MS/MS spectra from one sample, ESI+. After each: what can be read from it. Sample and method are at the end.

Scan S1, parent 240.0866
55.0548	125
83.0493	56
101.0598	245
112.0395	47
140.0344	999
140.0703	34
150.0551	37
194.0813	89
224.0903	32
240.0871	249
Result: Ion C11H14NO5+, likely [M+H]+ of C11H13NO5; structure open. (p = 0.93). RT = 0.4 min.
Peaks:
240.0871 C11H14NO5+ (precursor)
194.0813 C10H12NO3+ (CH2O2 lost)
140.0344 C6H6NO3+
112.0395 C5H6NO2+
101.0598 C5H9O2+
83.0493 C5H7O+
55.0548 C4H7+

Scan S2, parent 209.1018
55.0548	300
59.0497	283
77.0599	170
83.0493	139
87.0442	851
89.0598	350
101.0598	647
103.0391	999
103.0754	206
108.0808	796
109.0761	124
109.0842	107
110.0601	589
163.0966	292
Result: Composition C8H17O6+; not identified further. (p = 0.97). RT = 0.5 min.
Peaks:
163.0966 C7H15O4+ (CH2O2 lost)
103.0754 C5H11O2+
103.0391 C4H7O3+
101.0598 C5H9O2+
89.0598 C4H9O2+
87.0442 C4H7O2+
83.0493 C5H7O+
77.0599 C3H9O2+
59.0497 C3H7O+
55.0548 C4H7+

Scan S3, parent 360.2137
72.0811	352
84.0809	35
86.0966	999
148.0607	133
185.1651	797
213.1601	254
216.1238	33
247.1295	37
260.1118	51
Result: Ion C16H30N3O6+, likely [M+H]+ of C16H29N3O6; structure open. (p = 0.97). RT = 0.6 min.
Chance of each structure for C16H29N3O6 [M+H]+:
Ile-Val-Glu, CCC(C)C(N)C(=O)NC(C(=O)NC(CCC(=O)O)C(=O)O)C(C)C (0.48)
Leu-Val-Glu, CC(C)CC(N)C(=O)NC(C(=O)NC(CCC(=O)O)C(=O)O)C(C)C (0.06)
Val-Ile-Glu, CCC(C)C(NC(=O)C(N)C(C)C)C(=O)NC(CCC(=O)O)C(=O)O (0.04)
none of these (0.42)
Peaks:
213.1601 C11H21N2O2+
185.1651 C10H21N2O+
148.0607 C5H10NO4+
86.0966 C5H12N+
72.0811 C4H10N+

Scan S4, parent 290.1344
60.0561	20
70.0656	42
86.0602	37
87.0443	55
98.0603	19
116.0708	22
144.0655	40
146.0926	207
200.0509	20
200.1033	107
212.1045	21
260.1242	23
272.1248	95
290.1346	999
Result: Ion formula probably C11H20N3O6+. (p = 0.63). RT = 0.3 min.
Peaks:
290.1346 C11H20N3O6+ (precursor)
272.1248 C11H18N3O5+ (H2O lost)
260.1242 C10H18N3O5+ (CH2O lost)
200.1033 C8H14N3O3+ (C3H6O3 lost)
146.0926 C5H12N3O2+
144.0655 C6H10NO3+
116.0708 C5H10NO2+
98.0603 C5H8NO+
87.0443 C4H7O2+
86.0602 C4H8NO+
70.0656 C4H8N+

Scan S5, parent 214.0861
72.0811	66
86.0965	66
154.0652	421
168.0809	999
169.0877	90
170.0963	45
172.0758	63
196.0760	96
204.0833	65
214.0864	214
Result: Composition C13H12NO2+; not identified further. (p = 1.00). RT = 2.3 min.
Peaks:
214.0864 C13H12NO2+ (precursor)
196.0760 C13H10NO+ (H2O lost)
172.0758 C11H10NO+ (C2H2O lost)
170.0963 C12H12N+ (CO2 lost)
168.0809 C12H10N+ (CH2O2 lost)
154.0652 C11H8N+ (C2H4O2 lost)

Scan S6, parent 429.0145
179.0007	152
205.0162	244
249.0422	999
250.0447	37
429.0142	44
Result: Unknown. RT = 0.5 min

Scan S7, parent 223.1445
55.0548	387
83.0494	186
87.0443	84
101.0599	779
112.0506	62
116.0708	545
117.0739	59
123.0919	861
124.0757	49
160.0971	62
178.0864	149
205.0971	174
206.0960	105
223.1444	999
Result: Composition C12H19N2O2+; not identified further. (p = 0.96). RT = 0.4 min.
Peaks:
223.1444 C12H19N2O2+ (precursor)
178.0864 C10H12NO2+ (C2H7N lost)
124.0757 C7H10NO+ (C5H9NO lost)
123.0919 C7H11N2+
116.0708 C5H10NO2+
101.0599 C5H9O2+
87.0443 C4H7O2+
83.0494 C5H7O+
55.0548 C4H7+

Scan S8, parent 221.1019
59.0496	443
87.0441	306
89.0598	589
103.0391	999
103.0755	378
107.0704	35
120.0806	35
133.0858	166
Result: Ion C9H17O6+, likely [M+H]+ of C9H16O6; structure open. (p = 0.76). RT = 0.9 min.
Peaks:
103.0755 C5H11O2+
103.0391 C4H7O3+
89.0598 C4H9O2+
87.0441 C4H7O2+
59.0496 C3H7O+

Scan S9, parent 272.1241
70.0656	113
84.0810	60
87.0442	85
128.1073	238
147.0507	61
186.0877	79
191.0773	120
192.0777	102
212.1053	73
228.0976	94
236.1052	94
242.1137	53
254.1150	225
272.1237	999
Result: Composition C11H18N3O5+; not identified further. (p = 1.00). RT = 0.4 min.
Peaks:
272.1237 C11H18N3O5+ (precursor)
242.1137 C10H16N3O4+ (CH2O lost)
228.0976 C9H14N3O4+ (C2H4O lost)
192.0777 C9H10N3O2+ (C2H8O3 lost)
186.0877 C7H12N3O3+ (C4H6O2 lost)
128.1073 C7H14NO+
87.0442 C4H7O2+
84.0810 C5H10N+
70.0656 C4H8N+

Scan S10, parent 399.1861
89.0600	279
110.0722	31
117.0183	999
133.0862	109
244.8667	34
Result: Ion C16H31O11+, likely [M+H]+ of C16H30O11; structure open. (p = 0.98). RT = 2.0 min.
Chance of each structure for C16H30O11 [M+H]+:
O=C(O)C(=O)OCCOCCOCCOCCOCCOCCOCCO (in silico) (0.13)
O=C(OCCOCCOCCO)C(=O)OCCOCCOCCOCCO (in silico) (0.05)
none of these (0.82)
Peaks:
117.0183 C4H5O4+
89.0600 C4H9O2+

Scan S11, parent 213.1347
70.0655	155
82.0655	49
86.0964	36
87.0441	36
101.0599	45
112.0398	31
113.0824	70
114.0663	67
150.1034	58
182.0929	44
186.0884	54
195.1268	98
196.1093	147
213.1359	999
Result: Composition C9H17N4O2+; not identified further. (p = 0.98). RT = 0.4 min.
Peaks:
213.1359 C9H17N4O2+ (precursor)
182.0929 C8H12N3O2+ (CH5N lost)
150.1034 C8H12N3+ (CH5NO2 lost)
114.0663 C4H8N3O+ (C5H9NO lost)
113.0824 C4H9N4+
112.0398 C5H6NO2+
101.0599 C5H9O2+
87.0441 C4H7O2+
86.0964 C5H12N+
82.0655 C5H8N+
70.0655 C4H8N+

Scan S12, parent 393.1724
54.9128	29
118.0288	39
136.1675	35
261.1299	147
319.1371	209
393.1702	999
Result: Unknown. RT = 1.9 min

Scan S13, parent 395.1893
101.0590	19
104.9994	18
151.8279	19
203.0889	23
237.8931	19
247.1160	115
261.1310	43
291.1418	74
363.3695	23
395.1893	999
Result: Unknown. RT = 2.1 min

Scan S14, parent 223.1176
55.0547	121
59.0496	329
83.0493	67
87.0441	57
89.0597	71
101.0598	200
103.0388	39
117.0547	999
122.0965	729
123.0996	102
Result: Ion C9H19O6+, likely [M+H]+ of C9H18O6; structure open. (p = 0.97). RT = 1.2 min.
Peaks:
117.0547 C5H9O3+
101.0598 C5H9O2+
89.0597 C4H9O2+
87.0441 C4H7O2+
83.0493 C5H7O+
59.0496 C3H7O+
55.0547 C4H7+

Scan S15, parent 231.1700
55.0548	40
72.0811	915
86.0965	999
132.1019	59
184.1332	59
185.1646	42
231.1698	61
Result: Neutral formula C11H22N2O3 ([M+H]+); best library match ValylIsoleucine, SMILES CCC(C)C(NC(=O)C(N)C(C)C)C(=O)O. Ambiguous: Leucylvaline (CC(C)CC(N)C(=O)NC(C(=O)O)C(C)C) fits too. RT = 0.8 min.
Peaks:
231.1698 C11H23N2O3+ (precursor)
185.1646 C10H21N2O+ (CH2O2 lost)
132.1019 C6H14NO2+ (C5H9NO lost)
86.0965 C5H12N+
72.0811 C4H10N+
55.0548 C4H7+

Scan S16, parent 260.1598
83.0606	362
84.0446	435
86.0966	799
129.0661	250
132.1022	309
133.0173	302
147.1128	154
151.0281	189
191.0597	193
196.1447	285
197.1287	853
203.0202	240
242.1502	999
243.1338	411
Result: Ion C11H22N3O4+, likely [M+H]+ of C11H21N3O4; structure open. (p = 0.95). RT = 0.5 min.
Chance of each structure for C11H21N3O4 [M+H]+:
Gln-Ile, CCC(C)C(NC(=O)C(N)CCC(N)=O)C(=O)O (0.10)
Gln-Leu, CC(C)CC(NC(=O)C(N)CCC(N)=O)C(=O)O (0.06)
none of these (0.84)
Peaks:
243.1338 C11H19N2O4+ (NH3 lost)
242.1502 C11H20N3O3+ (H2O lost)
197.1287 C10H17N2O2+ (CH5NO2 lost)
196.1447 C10H18N3O+ (CH2O2 + H2O lost)
147.1128 C6H15N2O2+
132.1022 C6H14NO2+
129.0661 C5H9N2O2+
86.0966 C5H12N+
84.0446 C4H6NO+
83.0606 C4H7N2+

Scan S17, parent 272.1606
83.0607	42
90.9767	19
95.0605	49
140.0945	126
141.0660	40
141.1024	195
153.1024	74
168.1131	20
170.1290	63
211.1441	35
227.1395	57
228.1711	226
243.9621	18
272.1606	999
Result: Composition C12H22N3O4+; not identified further. Class: Carboxylic acids and derivatives. (p = 0.93). RT = 0.3 min.
Peaks:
272.1606 C12H22N3O4+ (precursor)
228.1711 C11H22N3O2+ (CO2 lost)
227.1395 C11H19N2O3+ (CH3NO lost)
211.1441 C11H19N2O2+ (CH3NO2 lost)
170.1290 C8H16N3O+
168.1131 C8H14N3O+
153.1024 C8H13N2O+
141.1024 C7H13N2O+
141.0660 C6H9N2O2+
95.0605 C5H7N2+
83.0607 C4H7N2+

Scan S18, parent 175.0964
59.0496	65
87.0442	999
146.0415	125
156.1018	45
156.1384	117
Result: Ion C8H15O4+, likely [M+H]+ of C8H14O4; structure open. (p = 0.94). RT = 2.0 min.
Chance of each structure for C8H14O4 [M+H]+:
Fructone, CCOC(=O)CC1(C)OCCO1 (0.25)
1,4-dioxan-2-yl 2-methylpropanoate, CC(C)C(=O)OC1COCCO1 (0.03)
none of these (0.72)
Peaks:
87.0442 C4H7O2+ (C4H8O2 lost)
59.0496 C3H7O+

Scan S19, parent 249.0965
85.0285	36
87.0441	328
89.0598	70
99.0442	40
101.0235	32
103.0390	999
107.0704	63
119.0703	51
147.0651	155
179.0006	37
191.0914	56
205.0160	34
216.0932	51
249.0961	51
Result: Ion C10H17O7+, likely [M+H]+ of C10H16O7; structure open. (p = 0.87). RT = 0.7 min.
Chance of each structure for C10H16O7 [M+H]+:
1,4,7,10,13-pentaoxacyclopentadecane-2,6-dione, O=C1COCC(=O)OCCOCCOCCO1 (0.19)
1,4,7,10,13-pentaoxacyclopentadecane-2,12-dione, O=C1COCCOCCOCC(=O)OCCO1 (0.04)
O=C1COCCOCCOCCOC(=O)CO1 (in silico) (0.03)
O=C1COCCOCC(=O)OCCOCCO1 (in silico) (0.03)
none of these (0.71)
Peaks:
249.0961 C10H17O7+ (precursor)
191.0914 C8H15O5+ (C2H2O2 lost)
147.0651 C6H11O4+
119.0703 C5H11O3+
107.0704 C4H11O3+
103.0390 C4H7O3+
89.0598 C4H9O2+
87.0441 C4H7O2+

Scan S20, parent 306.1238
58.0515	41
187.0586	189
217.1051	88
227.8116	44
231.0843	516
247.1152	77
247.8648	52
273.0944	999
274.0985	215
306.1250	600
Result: Not annotated. RT = 1.1 min

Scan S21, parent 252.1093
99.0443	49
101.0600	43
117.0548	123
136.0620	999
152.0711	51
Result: [M+H]+ of Deoxyadenosine (C10H13N5O3); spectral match. Nc1ncnc2c1ncn2C1CC(O)C(CO)O1 A positional isomer or stereoisomer could give the same spectrum. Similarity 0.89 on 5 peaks. RT = 0.4 min.
Peaks:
136.0620 C5H6N5+ protonated adenine
117.0548 C5H9O3+ (piece *C1CC(O)C(CO)O1)
99.0443 C5H7O2+

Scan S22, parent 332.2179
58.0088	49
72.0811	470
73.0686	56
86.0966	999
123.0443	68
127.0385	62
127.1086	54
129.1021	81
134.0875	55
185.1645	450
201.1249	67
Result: Ion C15H30N3O5+, likely [M+H]+ of C15H29N3O5; structure open. (p = 0.94). RT = 0.7 min.
Peaks:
185.1645 C10H21N2O+
129.1021 C6H13N2O+
127.0385 C6H7O3+
123.0443 C7H7O2+
86.0966 C5H12N+
72.0811 C4H10N+

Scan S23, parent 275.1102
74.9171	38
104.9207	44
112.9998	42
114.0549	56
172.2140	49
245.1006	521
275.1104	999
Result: Ion C10H20NaO7+, likely [M+Na]+ of C10H20O7; structure open. Another ion of the same compound would help confirm this. (p = 0.90). RT = 2.0 min.
Peaks:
275.1104 C10H20NaO7+ (precursor)
245.1006 C9H18NaO6+ (CH2O lost)

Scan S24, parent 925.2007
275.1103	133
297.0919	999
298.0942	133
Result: No annotation. RT = 0.9 min

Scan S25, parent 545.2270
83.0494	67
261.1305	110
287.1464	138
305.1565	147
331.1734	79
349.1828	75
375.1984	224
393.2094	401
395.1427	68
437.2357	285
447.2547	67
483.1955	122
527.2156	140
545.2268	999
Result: Formula only (level 4): C32H33FN2O3S, [M+H]+. RT = 2.3 min.
Peaks:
545.2268 C32H34FN2O3S+ (precursor)
527.2156 C32H32FN2O2S+ (H2O lost)
447.2547 C32H33NO+•
395.1427 C22H23N2O3S+
349.1828 C20H29O3S+
305.1565 C18H25O2S+
287.1464 C18H23OS+
261.1305 C16H21OS+
83.0494 C5H7O+

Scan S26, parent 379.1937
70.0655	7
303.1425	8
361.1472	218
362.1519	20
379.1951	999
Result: No annotation. RT = 2.1 min

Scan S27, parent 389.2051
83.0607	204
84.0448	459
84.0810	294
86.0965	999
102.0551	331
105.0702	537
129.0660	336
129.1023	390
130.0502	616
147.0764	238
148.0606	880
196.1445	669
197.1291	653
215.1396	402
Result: Ion C16H29N4O7+, likely [M+H]+ of C16H28N4O7; structure open. (p = 0.93). RT = 0.5 min.
Peaks:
215.1396 C10H19N2O3+
197.1291 C10H17N2O2+
196.1445 C10H18N3O+
148.0606 C5H10NO4+
147.0764 C5H11N2O3+
130.0502 C5H8NO3+
129.1023 C6H13N2O+
129.0660 C5H9N2O2+
105.0702 C8H9+
102.0551 C4H8NO2+
86.0965 C5H12N+
84.0810 C5H10N+
84.0448 C4H6NO+
83.0607 C4H7N2+

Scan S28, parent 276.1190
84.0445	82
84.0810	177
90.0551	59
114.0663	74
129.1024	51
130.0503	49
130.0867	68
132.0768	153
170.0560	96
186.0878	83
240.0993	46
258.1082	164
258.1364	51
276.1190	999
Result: C10H18N3O6+ fits the precursor and fragments; [M+H]+ of C10H17N3O6. Structure not assigned. RT = 0.3 min.
Peaks:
276.1190 C10H18N3O6+ (precursor)
258.1082 C10H16N3O5+ (H2O lost)
186.0878 C7H12N3O3+ (C3H6O3 lost)
170.0560 C6H8N3O3+
132.0768 C4H10N3O2+
130.0867 C6H12NO2+
130.0503 C5H8NO3+
129.1024 C6H13N2O+
114.0663 C4H8N3O+
90.0551 C3H8NO2+
84.0810 C5H10N+
84.0445 C4H6NO+

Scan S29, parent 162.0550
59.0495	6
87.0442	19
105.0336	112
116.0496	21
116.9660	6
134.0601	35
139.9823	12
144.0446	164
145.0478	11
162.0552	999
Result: Composition C9H8NO2+; not identified further. (p = 1.00). RT = 0.6 min.
Peaks:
162.0552 C9H8NO2+ (precursor)
144.0446 C9H6NO+ (H2O lost)
134.0601 C8H8NO+ (CO lost)
116.0496 C8H6N+ (CH2O2 lost)
105.0336 C7H5O+ (C2H3NO lost)

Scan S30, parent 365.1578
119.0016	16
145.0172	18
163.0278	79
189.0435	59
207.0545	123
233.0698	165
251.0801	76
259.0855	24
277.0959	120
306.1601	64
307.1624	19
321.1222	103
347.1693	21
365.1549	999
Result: No confident match or formula. RT = 2.2 min

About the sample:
Species: Homo sapiens
Instrument: Q Exactive
Preparation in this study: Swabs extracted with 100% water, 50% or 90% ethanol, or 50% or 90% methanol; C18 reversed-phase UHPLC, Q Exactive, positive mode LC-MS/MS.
Method: C18 RP-UHPLC Q Exactive positive
Material: feces
Swab type: S1
Extract: 100% water
Data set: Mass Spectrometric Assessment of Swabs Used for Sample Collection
